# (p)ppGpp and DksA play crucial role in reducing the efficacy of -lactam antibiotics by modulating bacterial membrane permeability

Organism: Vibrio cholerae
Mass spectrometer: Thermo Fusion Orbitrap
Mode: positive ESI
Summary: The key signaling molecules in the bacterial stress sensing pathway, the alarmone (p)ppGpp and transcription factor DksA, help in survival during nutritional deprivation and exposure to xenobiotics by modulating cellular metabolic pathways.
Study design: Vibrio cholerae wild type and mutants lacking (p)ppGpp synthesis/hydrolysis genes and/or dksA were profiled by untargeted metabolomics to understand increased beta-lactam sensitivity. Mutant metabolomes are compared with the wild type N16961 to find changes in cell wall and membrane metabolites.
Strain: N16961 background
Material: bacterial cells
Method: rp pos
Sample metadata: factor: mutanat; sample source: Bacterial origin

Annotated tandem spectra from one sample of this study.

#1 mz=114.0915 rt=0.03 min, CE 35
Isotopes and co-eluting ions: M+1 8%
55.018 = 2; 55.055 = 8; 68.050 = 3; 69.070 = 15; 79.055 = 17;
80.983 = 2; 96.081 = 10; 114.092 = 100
Main product ions: 96.081 C6H10N+, 79.055 C6H7+, 69.070 C5H9+, 55.055 C4H7+. Ion formula C6H12NO+; adduct and structure open.

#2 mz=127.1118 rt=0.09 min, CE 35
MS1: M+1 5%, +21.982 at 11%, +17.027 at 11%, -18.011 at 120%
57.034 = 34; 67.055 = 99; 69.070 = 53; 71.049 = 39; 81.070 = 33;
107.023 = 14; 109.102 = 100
Fragments: 109.102 C8H13+, 67.055 C5H7+. Likely formula C8H14O ([M+H]+, ion C8H15O+).

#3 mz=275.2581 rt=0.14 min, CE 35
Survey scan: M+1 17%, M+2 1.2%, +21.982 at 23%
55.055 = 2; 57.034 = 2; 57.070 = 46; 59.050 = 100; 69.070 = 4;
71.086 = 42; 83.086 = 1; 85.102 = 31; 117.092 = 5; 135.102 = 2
Likely formula C16H34O3 ([M+H]+, ion C16H35O3+).
Chance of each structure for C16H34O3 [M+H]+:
  1-(1-decoxypropan-2-yloxy)propan-2-ol, CCCCCCCCCCOCC(C)OCC(C)O (11%)
  CC(C)CCCC(C)CCOCC(C)OCC(C)O (in silico) (8%)
  something else (81%)

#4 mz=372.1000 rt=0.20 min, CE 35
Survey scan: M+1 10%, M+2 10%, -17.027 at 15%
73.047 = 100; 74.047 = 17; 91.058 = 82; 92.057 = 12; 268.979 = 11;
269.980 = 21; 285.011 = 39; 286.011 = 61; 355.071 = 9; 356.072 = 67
No annotation.

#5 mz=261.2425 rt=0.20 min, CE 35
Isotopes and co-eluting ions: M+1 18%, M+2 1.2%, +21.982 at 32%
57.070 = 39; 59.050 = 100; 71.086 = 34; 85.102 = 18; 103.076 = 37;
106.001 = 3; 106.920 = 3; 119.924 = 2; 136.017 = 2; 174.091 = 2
Peaks explained: 103.076 C5H11O2+, 59.050 C3H7O+, 57.070 C4H9+. Likely formula C15H32O3 ([M+H]+, ion C15H33O3+).
Chance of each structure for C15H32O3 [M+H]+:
  1-[2-(2-methoxyethoxy)ethoxy]decane, CCCCCCCCCCOCCOCCOC (45%)
  something else (55%)

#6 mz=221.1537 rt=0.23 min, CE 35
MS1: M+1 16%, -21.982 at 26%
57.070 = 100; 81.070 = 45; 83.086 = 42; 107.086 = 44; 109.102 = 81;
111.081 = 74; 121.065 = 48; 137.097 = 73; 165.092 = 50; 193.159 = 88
Fragments: 193.159 C13H21O+, 57.070 C4H9+. Ion formula C14H21O2+; adduct and structure open.

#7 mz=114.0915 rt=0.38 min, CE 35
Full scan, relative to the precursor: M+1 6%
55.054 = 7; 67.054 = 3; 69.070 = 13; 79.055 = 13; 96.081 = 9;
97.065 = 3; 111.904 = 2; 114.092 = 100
Fragments: 79.055 C6H7+, 69.070 C5H9+. Ion formula C6H12NO+; adduct and structure open.

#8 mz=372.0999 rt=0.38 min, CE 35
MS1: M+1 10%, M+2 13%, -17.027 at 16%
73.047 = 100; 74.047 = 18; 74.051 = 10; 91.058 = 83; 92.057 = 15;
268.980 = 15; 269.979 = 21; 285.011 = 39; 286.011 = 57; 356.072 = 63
Unknown.

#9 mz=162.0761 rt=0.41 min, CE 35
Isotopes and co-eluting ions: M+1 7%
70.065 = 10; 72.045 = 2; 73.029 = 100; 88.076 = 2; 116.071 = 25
Fragments: 116.071 C5H10NO2+, 73.029 C3H5O2+. Ion formula C6H12NO4+; adduct and structure open.

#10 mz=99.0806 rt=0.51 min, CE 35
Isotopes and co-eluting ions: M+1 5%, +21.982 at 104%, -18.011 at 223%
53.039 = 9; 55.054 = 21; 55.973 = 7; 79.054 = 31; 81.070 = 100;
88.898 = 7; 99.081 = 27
Fragment formulas: 81.070 C6H9+, 55.054 C4H7+. Likely formula C6H10O ([M+H]+, ion C6H11O+).
Chance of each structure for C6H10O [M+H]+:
  Cyclohexanone, O=C1CCCCC1 (21%)
  3-methylcyclopentanone, CC1CCC(=O)C1 (8%)
  4-hexen-3-one, CC=CC(=O)CC (7%)
  something else (64%)

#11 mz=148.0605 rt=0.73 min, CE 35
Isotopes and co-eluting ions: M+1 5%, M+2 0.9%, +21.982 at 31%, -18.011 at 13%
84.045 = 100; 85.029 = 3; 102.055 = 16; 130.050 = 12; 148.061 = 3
Assigned ions: 130.050 C5H8NO3+, 102.055 C4H8NO2+, 84.045 C4H6NO+. C5H9NO4, seen as [M+H]+; assigned to glutamic acid, NC(CCC(=O)O)C(=O)O.
Chance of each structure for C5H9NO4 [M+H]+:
  glutamic acid, NC(CCC(=O)O)C(=O)O (94%)
  something else (6%)

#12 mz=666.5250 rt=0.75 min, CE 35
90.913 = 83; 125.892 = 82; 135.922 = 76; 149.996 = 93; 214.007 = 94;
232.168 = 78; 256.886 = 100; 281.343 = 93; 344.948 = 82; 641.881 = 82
Unknown.

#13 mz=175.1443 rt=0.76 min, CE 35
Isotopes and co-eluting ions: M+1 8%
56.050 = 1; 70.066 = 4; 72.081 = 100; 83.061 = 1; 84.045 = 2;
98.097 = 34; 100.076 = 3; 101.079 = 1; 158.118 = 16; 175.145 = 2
Fragment formulas: 158.118 C8H16NO2+, 98.097 C6H12N+, 72.081 C4H10N+. Likely formula C8H18N2O2 ([M+H]+, ion C8H19N2O2+).
Chance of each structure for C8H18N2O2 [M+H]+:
  CC(CC(=O)O)NCCCCN (15%)
  methyl 2-(4-aminobutylamino)propanoate, COC(=O)C(C)NCCCCN (3%)
  something else (82%)

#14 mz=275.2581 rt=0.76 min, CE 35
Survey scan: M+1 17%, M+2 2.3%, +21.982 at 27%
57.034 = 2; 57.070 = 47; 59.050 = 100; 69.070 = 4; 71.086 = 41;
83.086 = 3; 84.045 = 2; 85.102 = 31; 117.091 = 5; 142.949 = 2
Fragment formulas: 71.086 C5H11+, 59.050 C3H7O+, 57.070 C4H9+. Likely formula C16H34O3 ([M+H]+, ion C16H35O3+).
Chance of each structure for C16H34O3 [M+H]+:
  1-(1-decoxypropan-2-yloxy)propan-2-ol, CCCCCCCCCCOCC(C)OCC(C)O (11%)
  CC(C)CCCC(C)CCOCC(C)OCC(C)O (in silico) (8%)
  something else (81%)

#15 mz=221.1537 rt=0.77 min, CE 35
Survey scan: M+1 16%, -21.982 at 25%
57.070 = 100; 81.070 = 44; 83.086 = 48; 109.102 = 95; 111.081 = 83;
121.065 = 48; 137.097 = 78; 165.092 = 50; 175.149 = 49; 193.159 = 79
Fragment formulas: 111.081 C7H11O+, 109.102 C8H13+, 57.070 C4H9+. Ion formula C14H21O2+; adduct and structure open.

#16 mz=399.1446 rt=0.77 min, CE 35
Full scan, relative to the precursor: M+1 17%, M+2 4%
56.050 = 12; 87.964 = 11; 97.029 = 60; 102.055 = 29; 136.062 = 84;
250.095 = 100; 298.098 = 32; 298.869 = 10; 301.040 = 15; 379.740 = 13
Fragments: 250.095 C10H12N5O3+, 136.062 C5H6N5+, 97.029 C5H5O2+. Neutral formula C15H22N6O5S ([M+H]+); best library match S-adenosyl-L-methionine, SMILES C[S+](CCC(N)C(=O)[O-])CC1OC(n2cnc3c(N)ncnc32)C(O)C1O.

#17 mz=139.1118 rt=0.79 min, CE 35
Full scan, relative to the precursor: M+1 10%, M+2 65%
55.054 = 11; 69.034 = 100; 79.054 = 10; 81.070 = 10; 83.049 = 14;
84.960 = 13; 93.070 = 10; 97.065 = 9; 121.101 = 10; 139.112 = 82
Main product ions: 121.101 C9H13+, 83.049 C5H7O+, 81.070 C6H9+, 79.054 C6H7+, 69.034 C4H5O+, 55.054 C4H7+. Neutral formula C9H14O ([M+H]+); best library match Isophorone, SMILES CC1=CC(=O)CC(C)(C)C1.

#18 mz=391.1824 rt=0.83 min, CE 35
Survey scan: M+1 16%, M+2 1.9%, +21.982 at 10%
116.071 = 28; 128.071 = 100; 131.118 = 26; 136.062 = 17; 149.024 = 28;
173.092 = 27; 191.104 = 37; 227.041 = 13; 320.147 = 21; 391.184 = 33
Assigned ions: 191.104 C7H15N2O4+, 128.071 C6H10NO2+. Likely formula C15H26N4O8 ([M+H]+, ion C15H27N4O8+).
Chance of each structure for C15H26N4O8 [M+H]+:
  alanyl-gamma-glutamyl-meso-diaminopimelic acid, CC(N)C(=O)NC(CCC(=O)NC(CCCC(N)C(=O)O)C(=O)O)C(=O)O (48%)
  CC(NC(=O)C(CCCC(N)C(=O)O)NC(=O)CCC(N)C(=O)O)C(=O)O (7%)
  something else (45%)

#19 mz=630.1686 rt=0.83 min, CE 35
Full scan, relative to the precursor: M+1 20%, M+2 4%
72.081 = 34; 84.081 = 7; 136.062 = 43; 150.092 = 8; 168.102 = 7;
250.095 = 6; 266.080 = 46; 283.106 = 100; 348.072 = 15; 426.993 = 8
Fragment formulas: 136.062 C5H6N5+, 84.081 C5H10N+, 72.081 C4H10N+. Likely formula C19H33N7O13P2 ([M+H]+, ion C19H34N7O13P2+). Likely class: Purine nucleotides.
Chance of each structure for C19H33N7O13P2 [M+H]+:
  NCCCCNC1OC(COP(=O)(O)OP(=O)(O)OCC2OC(n3cnc4c(N)ncnc43)C(O)C2O)C(O)C1O (in silico) (14%)
  NCCCCNCC(=O)C(O)C(O)COP(=O)(O)OP(=O)(O)OCC1OC(n2cnc3c(N)ncnc32)C(O)C1O (in silico) (3%)
  something else (83%)

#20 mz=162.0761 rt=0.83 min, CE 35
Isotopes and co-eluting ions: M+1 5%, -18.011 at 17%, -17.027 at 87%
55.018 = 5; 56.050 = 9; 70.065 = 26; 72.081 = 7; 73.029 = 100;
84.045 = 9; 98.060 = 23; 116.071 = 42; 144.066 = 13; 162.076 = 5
Fragment formulas: 144.066 C6H10NO3+, 116.071 C5H10NO2+, 98.060 C5H8NO+, 84.045 C4H6NO+, 73.029 C3H5O2+, 70.065 C4H8N+. Ion formula C6H12NO4+; adduct and structure open.
